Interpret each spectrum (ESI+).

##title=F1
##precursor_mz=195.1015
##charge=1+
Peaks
85.0285 ... 113
89.0598 ... 38
93.0699 ... 59 (C7H9+)
95.0858 ... 29 (C7H11+)
107.0856 ... 61 (C8H11+ (loss of C3H4O3))
109.1011 ... 35 (C8H13+ (loss of C3H2O3))
121.1012 ... 61 (C9H13+ (loss of C2H2O3))
135.0806 ... 45
135.1169 ... 47
139.0759 ... 30 (C8H11O2+ (loss of C3H4O))
149.1326 ... 66
151.0754 ... 86 (C9H11O2+ (loss of C2H4O))
153.0912 ... 36 (C9H13O2+ (loss of C2H2O))
167.1067 ... 951 (C10H15O2+ (loss of CO))
177.0909 ... 164 (C11H13O2+ (loss of H2O))
177.1270 ... 29
195.1017 ... 999 (precursor)
Call: Level 3: related to the [M+H]+ ion of Safranal, CC1=C(C=O)C(C)(C)CC=C1, with +CO2 (+43.9898 Da). Formula C11H14O3, [M+H]+. The formula is firmer than the structure. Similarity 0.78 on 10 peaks. RT 571 s.

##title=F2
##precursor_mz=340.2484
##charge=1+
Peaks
93.0701 ... 85 (C7H9+)
95.0856 ... 999 (C7H11+)
107.0855 ... 77 (C8H11+)
113.0962 ... 418 (C7H13O+)
121.1012 ... 130 (C9H13+)
133.1013 ... 74 (C10H13+)
141.0910 ... 90 (C8H13O2+)
159.1019 ... 180 (C8H15O3+)
165.1279 ... 73 (C11H17O+)
181.1217 ... 147 (C11H17O2+)
209.1177 ... 90 (C12H17O3+)
229.1591 ... 94 (C16H21O+)
277.1799 ... 67 (C17H25O3+ (loss of C2H9NO))
287.2005 ... 350 (C19H27O2+ (loss of 2 H2O + NH3))
291.1582 ... 101
305.1761 ... 81
305.2110 ... 632 (C19H29O3+ (loss of H2O + NH3))
323.1846 ... 83
Call: C19H34NO4+; most likely C19H30O4 as [M+NH4]+. No structure assigned. Confidence 0.97. RT 570 s.

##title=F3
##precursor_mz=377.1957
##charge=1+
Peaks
157.1014 ... 239 (C12H13+)
211.1113 ... 223 (C15H15O+)
211.1483 ... 193 (C16H19+)
225.1267 ... 270 (C16H17O+)
239.1436 ... 221 (C17H19O+)
243.1382 ... 193 (C16H19O2+)
253.1586 ... 219 (C18H21O+)
257.1533 ... 236 (C17H21O2+)
267.1380 ... 263 (C18H19O2+)
271.1698 ... 270 (C18H23O2+)
285.1492 ... 346 (C18H21O3+ (loss of C3H8O3))
285.1845 ... 194 (C19H25O2+ (loss of C2H4O4))
299.1641 ... 559 (C19H23O3+ (loss of C2H6O3))
317.1753 ... 328 (C19H25O4+ (loss of C2H4O2))
327.1593 ... 252 (C20H23O4+ (loss of CH6O2))
345.1703 ... 301 (C20H25O5+ (loss of CH4O))
359.1848 ... 316 (C21H27O5+ (loss of H2O))
377.1954 ... 999 (precursor)
Call: C21H29O6+; most likely C21H28O6 as [M+H]+. No structure assigned. Confidence 0.85. RT 569 s.

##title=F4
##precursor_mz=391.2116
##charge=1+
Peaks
119.0857 ... 47 (C9H11+)
149.0235 ... 999 (C8H5O3+)
167.0341 ... 104 (C8H7O4+)
253.1229 ... 41
253.1591 ... 40
257.1534 ... 41 (C17H21O2+)
281.1537 ... 40 (C19H21O2+)
285.1484 ... 39
285.1853 ... 44 (C19H25O2+)
295.1700 ... 42 (C20H23O2+ (loss of C2H8O4))
299.1651 ... 41 (C19H23O3+ (loss of C3H8O3))
313.1799 ... 72 (C20H25O3+ (loss of C2H6O3))
331.1910 ... 48 (C20H27O4+ (loss of C2H4O2))
341.1762 ... 47
345.2070 ... 41 (C21H29O4+ (loss of CH2O2))
359.1851 ... 60 (C21H27O5+ (loss of CH4O))
373.2015 ... 65 (C22H29O5+ (loss of H2O))
391.2112 ... 140 (precursor)
Call: The ion is C22H31O6+. Confidence 1.00. RT 570 s.

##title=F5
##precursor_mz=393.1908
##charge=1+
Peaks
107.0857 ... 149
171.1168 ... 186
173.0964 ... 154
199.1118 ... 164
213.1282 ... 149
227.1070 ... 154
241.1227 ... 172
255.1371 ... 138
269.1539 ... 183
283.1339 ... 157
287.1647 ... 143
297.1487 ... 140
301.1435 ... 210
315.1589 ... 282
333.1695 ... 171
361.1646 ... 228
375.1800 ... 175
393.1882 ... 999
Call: Not annotated. RT 570 s.

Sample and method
Source given for the study: environmental samples
Acquired on: Q Exactive
Method: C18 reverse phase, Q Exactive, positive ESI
Extract: solid phase extraction (PPL), methanol
Material: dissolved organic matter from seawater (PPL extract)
Study: Lab ETNP 2017 and 2018
